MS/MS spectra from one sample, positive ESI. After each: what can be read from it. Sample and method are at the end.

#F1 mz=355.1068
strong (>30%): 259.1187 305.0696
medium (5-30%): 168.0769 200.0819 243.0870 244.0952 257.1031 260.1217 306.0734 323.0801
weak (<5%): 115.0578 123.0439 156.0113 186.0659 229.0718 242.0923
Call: Ion C14H19N4O5S+, likely [M+H]+ of C14H18N4O5S; structure open. Confidence 0.97. Retention 4.0 min.
Peak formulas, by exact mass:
115.0578 C6H11S+
123.0439 C7H7O2+
168.0769 C7H10N3O2+ (C7H9NO3S lost)
186.0659 C10H8N3O+ (C4H11NO4S lost)
200.0819 C11H10N3O+ (C3H9NO4S lost)
242.0923 C13H12N3O2+ (CH7NO3S lost)
243.0870 C12H11N4O2+ (C2H8O3S lost)
244.0952 C12H12N4O2+•
257.1031 C13H13N4O2+ (CH6O3S lost)
259.1187 C13H15N4O2+ (CH4O3S lost)
305.0696 C13H13N4O3S+ (CH6O2 lost)
323.0801 C13H15N4O4S+ (CH4O lost)

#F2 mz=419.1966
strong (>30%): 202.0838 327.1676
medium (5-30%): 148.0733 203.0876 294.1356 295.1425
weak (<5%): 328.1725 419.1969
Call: No annotation. Retention 4.1 min.

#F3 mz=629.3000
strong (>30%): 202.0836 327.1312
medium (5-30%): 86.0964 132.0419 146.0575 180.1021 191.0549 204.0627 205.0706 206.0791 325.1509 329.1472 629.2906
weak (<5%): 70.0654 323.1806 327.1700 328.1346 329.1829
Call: Unknown. Retention 4.1 min.

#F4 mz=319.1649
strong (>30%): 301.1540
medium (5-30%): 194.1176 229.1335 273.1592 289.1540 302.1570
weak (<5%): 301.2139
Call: Ion C17H23N2O4+, likely [M+H]+ of C17H22N2O4; structure open. Confidence 0.93. Retention 4.1 min.
Peak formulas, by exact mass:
194.1176 C11H16NO2+ (C6H7NO2 lost)
229.1335 C14H17N2O+ (C3H6O3 lost)
273.1592 C16H21N2O2+ (CH2O2 lost)
289.1540 C16H21N2O3+ (CH2O lost)
301.1540 C17H21N2O3+ (H2O lost)

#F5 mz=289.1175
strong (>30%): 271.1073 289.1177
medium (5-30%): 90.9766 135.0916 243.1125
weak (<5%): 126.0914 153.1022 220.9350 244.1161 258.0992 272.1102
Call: Ion C15H17N2O4+, likely [M+H]+ of C15H16N2O4; structure open. Likely class: Organooxygen compounds. Confidence 0.98. Retention 4.1 min.
Peak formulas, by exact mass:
126.0914 C7H12NO+ (C8H5NO3 lost)
135.0916 C8H11N2+ (C7H6O4 lost)
243.1125 C14H15N2O2+ (CH2O2 lost)
271.1073 C15H15N2O3+ (H2O lost)
289.1177 precursor

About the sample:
Organism or sample type: Homo sapiens
Mass spectrometer: Q Exactive
Preparation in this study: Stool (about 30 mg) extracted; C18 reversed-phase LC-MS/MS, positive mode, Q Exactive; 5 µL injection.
Run details: material: feces; method: C18 reversed-phase, positive mode, Q Exactive; clinical group: inflammatory bowel disease
Project: SEED - Hyperbaric
Repository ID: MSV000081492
